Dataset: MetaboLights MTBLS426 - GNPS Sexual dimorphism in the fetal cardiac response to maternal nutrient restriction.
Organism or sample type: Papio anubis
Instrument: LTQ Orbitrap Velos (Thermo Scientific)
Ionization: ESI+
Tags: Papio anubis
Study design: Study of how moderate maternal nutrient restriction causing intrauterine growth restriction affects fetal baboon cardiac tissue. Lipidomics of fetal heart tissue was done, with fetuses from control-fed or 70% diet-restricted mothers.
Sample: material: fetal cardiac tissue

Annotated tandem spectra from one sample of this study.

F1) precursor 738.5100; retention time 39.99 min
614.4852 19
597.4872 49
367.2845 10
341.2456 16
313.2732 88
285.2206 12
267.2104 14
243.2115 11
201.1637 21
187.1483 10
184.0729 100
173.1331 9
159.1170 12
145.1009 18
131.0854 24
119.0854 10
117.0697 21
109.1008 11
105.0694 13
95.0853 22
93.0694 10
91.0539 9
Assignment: The ion is C41H73NO8P+. Class: Glycerophospholipids.
Peak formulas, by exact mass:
  91.0539 = C7H7+
  93.0694 = C7H9+
  95.0853 = C7H11+
  105.0694 = C8H9+
  109.1008 = C8H13+
  117.0697 = C9H9+
  119.0854 = C9H11+
  131.0854 = C10H11+
  145.1009 = C11H13+
  159.1170 = C12H15+
  173.1331 = C13H17+
  184.0729 = C5H15NO4P+
  187.1483 = C14H19+
  201.1637 = C15H21+
  243.2115 = C18H27+
  267.2104 = C20H27+
  285.2206 = C20H29O+
  313.2732 = C19H37O3+
  367.2845 = C22H39O4+
  597.4872 = C39H65O4+

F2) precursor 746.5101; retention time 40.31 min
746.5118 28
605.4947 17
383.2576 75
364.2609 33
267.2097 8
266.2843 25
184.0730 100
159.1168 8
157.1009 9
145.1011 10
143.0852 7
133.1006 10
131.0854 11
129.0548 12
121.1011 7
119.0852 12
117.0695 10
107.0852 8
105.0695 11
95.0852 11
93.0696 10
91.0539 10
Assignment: The ion is C43H73NO7P+.
Peak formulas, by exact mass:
  91.0539 = C7H7+
  93.0696 = C7H9+
  95.0852 = C7H11+
  105.0695 = C8H9+
  107.0852 = C8H11+
  117.0695 = C9H9+
  119.0852 = C9H11+
  121.1011 = C9H13+
  129.0548 = C6H9O3+
  131.0854 = C10H11+
  133.1006 = C10H13+
  143.0852 = C11H11+
  145.1011 = C11H13+
  157.1009 = C12H13+
  159.1168 = C12H15+
  184.0730 = C5H15NO4P+
  266.2843 = C18H36N+
  267.2097 = C20H27+
  364.2609 = C18H39NO4P+
  383.2576 = C25H35O3+
  605.4947 = C41H65O3+
  746.5118 = C43H73NO7P+ precursor

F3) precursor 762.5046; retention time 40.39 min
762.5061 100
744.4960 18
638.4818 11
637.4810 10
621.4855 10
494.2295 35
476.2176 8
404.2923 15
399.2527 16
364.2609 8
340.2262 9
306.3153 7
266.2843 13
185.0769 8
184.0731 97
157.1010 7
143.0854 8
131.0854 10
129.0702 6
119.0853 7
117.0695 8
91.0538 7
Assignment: Formula only (level 4): ion C43H73NO8P+; adduct uncertain.
Peak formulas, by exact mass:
  91.0538 = C7H7+
  117.0695 = C9H9+
  119.0853 = C9H11+
  129.0702 = C10H9+
  131.0854 = C10H11+
  143.0854 = C11H11+
  157.1010 = C12H13+
  184.0731 = C5H15NO4P+
  266.2843 = C18H36N+
  306.3153 = C21H40N+
  364.2609 = C18H39NO4P+
  399.2527 = C25H35O4+
  476.2176 = C25H35NO6P+
  494.2295 = C25H37NO7P+
  638.4818 = C41H67O3P+•
  744.4960 = C43H71NO7P+ (H2O lost)
  762.5061 = C43H73NO8P+ precursor
